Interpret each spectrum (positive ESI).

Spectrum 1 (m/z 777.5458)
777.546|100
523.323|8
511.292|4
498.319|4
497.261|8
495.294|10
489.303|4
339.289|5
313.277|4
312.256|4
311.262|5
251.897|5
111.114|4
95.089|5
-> Unassigned. Observed at 652 s.

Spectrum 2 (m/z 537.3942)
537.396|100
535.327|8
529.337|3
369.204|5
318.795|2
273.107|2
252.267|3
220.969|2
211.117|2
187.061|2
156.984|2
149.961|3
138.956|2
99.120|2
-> No confident match or formula. Observed at 681 s.

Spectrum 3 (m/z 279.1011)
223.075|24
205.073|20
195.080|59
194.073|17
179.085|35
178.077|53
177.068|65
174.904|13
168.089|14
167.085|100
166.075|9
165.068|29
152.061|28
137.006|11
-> Ion formula C18H15O3+; adduct and structure open. Observed at 398 s.
Peak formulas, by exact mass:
  223.075 = C15H11O2+ loss of C3H4O
  195.080 = C14H11O+ loss of C4H4O2
  179.085 = C14H11+
  177.068 = C14H9+
  167.085 = C13H11+
Structure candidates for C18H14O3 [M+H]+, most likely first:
  0.29 2-ethoxy-3-phenylnaphthalene-1,4-dione, CCOC1=C(c2ccccc2)C(=O)c2ccccc2C1=O
  0.71 something else

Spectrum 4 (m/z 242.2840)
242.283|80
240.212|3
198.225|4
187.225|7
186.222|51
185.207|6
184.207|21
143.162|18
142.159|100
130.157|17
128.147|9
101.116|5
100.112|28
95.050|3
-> Tetrabutylammonium, CCCC[N+](CCCC)(CCCC)CCCC; C16H36N, [M]+. No standard was run. Likely class: Organonitrogen compounds. Observed at 841 s.
Peak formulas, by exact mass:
  242.283 = precursor
  186.222 = C12H28N+ loss of C4H8
  184.207 = C12H26N+ loss of C4H10
  142.159 = C9H20N+
  130.157 = C8H20N+
  100.112 = C6H14N+
Structure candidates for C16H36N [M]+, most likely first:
  0.94 Tetrabutylammonium, CCCC[N+](CCCC)(CCCC)CCCC
  0.06 something else

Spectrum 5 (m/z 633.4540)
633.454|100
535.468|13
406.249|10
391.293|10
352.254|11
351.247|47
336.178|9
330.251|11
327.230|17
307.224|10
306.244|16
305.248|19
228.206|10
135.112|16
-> Unassigned. Observed at 481 s.

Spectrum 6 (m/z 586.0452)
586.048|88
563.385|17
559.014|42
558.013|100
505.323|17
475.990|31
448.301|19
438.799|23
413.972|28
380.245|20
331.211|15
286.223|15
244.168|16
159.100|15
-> Not annotated. Observed at 627 s.

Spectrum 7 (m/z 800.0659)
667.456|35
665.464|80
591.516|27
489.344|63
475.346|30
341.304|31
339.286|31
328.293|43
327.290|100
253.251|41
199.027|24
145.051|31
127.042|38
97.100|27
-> Unassigned. Observed at 717 s.

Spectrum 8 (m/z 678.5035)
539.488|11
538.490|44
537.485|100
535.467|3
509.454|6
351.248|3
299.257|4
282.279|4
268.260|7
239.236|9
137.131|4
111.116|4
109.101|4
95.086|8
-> PE 31:0, C36H72NO8P, [M+H]+; phosphatidylethanolamine by its class-specific fragments. Observed at 560 s.
Peak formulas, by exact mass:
  537.485 = C34H65O4+
  282.279 = C18H36NO+
  239.236 = C16H31O+
  111.116 = C8H15+
  95.086 = C7H11+

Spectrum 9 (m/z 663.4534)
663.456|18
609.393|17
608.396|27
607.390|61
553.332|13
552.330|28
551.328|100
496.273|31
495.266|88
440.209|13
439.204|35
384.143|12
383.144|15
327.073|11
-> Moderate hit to Tris(2,4-di-tert-butylphenyl)phosphate, CC(C)(C)c1ccc(OP(=O)(Oc2ccc(C(C)(C)C)cc2C(C)(C)C)Oc2ccc(C(C)(C)C)cc2C(C)(C)C)c(C(C)(C)C)c1; C42H63O4P as [M+H]+. The formula is firmer than the structure. Compound class: Organic acids and derivatives > Organic phosphoric acids and derivatives. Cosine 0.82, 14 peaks. Observed at 692 s.
Peak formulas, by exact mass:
  663.456 = precursor
  607.390 = C38H56O4P+ loss of C4H8
  551.328 = C34H48O4P+
  495.266 = C30H40O4P+
  439.204 = C26H32O4P+
  383.144 = C22H24O4P+

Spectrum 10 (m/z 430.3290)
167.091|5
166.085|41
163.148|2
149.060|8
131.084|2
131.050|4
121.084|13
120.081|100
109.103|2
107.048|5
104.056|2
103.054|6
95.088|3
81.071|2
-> Likely formula C27H43NO3 ([M+H]+, ion C27H44NO3+). Observed at 515 s.
Peak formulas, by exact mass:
  166.085 = C9H12NO2+
  149.060 = C9H9O2+
  120.081 = C8H10N+
  107.048 = C7H7O+
  103.054 = C8H7+

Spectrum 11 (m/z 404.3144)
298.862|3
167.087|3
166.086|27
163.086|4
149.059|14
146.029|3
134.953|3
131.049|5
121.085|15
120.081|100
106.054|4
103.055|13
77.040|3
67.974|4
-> [M+H]+ of C25H41NO3. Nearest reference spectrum Phe-C16:0, CCCCCCCCCCCCCCCC(=O)NC(Cc1ccccc1)C(=O)O; the fit is partial, so an isomer is as likely. The isomer FA 16:0 amide of phenylalanine fits about as well. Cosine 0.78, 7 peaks. Observed at 509 s.
Peak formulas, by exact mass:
  166.086 = C9H12NO2+
  149.059 = C9H9O2+
  131.049 = C9H7O+
  120.081 = C8H10N+
  103.055 = C8H7+

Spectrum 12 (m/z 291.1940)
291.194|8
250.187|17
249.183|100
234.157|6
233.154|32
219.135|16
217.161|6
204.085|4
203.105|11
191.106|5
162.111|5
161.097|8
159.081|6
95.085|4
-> Ion formula C18H27O3+; adduct and structure open. Observed at 384 s.
Peak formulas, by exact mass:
  291.194 = precursor
  249.183 = C16H25O2+ loss of C2H2O
  233.154 = C15H21O2+ loss of C3H6O
  217.161 = C15H21O+ loss of C3H6O2
  203.105 = C13H15O2+ loss of C5H12O
  191.106 = C12H15O2+
  161.097 = C11H13O+
  159.081 = C11H11O+
  95.085 = C7H11+
Structure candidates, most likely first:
  0.08 COC(=O)CC(O)c1cc(C(C)(C)C)c(O)c(C(C)(C)C)c1 as [M+H-H2O]+
  0.05 1-(3,5-ditert-butyl-4-hydroxyphenyl)butane-1,3-dione, CC(=O)CC(=O)c1cc(C(C)(C)C)c(O)c(C(C)(C)C)c1 as [M+H]+
  0.87 something else

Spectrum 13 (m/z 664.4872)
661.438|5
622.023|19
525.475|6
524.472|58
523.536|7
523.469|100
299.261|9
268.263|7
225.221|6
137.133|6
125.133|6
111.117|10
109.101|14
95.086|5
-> phosphatidylethanolamine; PE 30:0; C35H70NO8P; [M+H]+. Observed at 578 s.
Peak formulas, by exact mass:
  523.469 = C33H63O4+
  268.263 = C17H34NO+
  225.221 = C15H29O+
  137.133 = C10H17+
  125.133 = C9H17+
  111.117 = C8H15+
  109.101 = C8H13+
  95.086 = C7H11+

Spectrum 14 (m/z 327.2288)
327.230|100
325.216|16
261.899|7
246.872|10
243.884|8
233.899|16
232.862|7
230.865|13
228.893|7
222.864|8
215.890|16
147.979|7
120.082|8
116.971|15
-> Not annotated. Observed at 801 s.

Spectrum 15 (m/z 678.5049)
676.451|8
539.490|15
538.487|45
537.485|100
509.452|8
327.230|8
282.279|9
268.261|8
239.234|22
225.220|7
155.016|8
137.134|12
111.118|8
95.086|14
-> Lipid: PE 31:0 (C36H72NO8P, [M+H]+). Observed at 591 s.
Peak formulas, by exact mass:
  537.485 = C34H65O4+
  282.279 = C18H36NO+
  268.261 = C17H34NO+
  225.220 = C15H29O+
  137.134 = C10H17+
  111.118 = C8H15+
  95.086 = C7H11+

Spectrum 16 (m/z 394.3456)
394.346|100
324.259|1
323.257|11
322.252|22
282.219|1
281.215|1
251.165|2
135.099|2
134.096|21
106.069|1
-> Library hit: DODPA; C28H43N; [M+H]+; CC(C)(C)CC(C)(C)c1ccc(Nc2ccc(C(C)(C)CC(C)(C)C)cc2)cc1. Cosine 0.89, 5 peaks. Observed at 607 s.
Peak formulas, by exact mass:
  394.346 = precursor
  322.252 = C23H32N+ from *C(C)(C)c1ccc(Nc2ccc(C(C)(C)CC(C)(C)C)cc2)cc1
  134.096 = C9H12N+

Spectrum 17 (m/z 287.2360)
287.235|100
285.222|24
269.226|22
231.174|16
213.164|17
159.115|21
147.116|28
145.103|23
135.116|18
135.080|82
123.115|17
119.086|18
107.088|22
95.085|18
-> Ion formula C20H31O+; adduct and structure open. Observed at 511 s.
Peak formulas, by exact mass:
  287.235 = precursor
  269.226 = C20H29+ loss of H2O
  231.174 = C16H23O+ loss of C4H8
  213.164 = C16H21+ loss of C4H10O
  159.115 = C12H15+
  147.116 = C11H15+
  145.103 = C11H13+
  135.116 = C10H15+
  135.080 = C9H11O+
  119.086 = C9H11+
  95.085 = C7H11+

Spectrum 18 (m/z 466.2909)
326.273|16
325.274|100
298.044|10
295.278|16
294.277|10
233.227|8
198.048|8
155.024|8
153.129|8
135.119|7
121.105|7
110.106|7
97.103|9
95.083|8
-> LPE 17:1, C22H44NO7P, [M+H]+; lysophosphatidylethanolamine by its class-specific fragments. Observed at 378 s.
Peak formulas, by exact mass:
  325.274 = C20H37O3+
  294.277 = C19H36NO+
  233.227 = C17H29+
  153.129 = C10H17O+
  97.103 = C7H13+

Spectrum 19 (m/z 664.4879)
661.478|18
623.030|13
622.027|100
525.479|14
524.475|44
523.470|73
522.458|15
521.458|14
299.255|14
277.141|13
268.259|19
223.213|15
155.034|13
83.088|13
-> Fragments are those of a phosphatidylethanolamine. Mass fits PE 30:0, C35H70NO8P, as [M+H]+. Observed at 531 s.
Peak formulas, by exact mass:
  523.470 = C33H63O4+
  521.458 = C33H61O4+
  299.255 = C18H35O3+
  277.141 = C16H21O4+
  155.034 = C7H7O4+

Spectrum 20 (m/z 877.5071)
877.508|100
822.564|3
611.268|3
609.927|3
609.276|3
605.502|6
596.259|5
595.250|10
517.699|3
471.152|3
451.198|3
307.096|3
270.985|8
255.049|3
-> Not annotated. Observed at 838 s.

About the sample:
Source given for the study: environmental samples
Instrument: maXis
Preparation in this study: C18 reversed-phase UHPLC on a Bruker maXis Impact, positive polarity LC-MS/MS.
Run details: setting: cave; material: bacterial isolate
Project: Cave Bacteria Metabolic Profiling
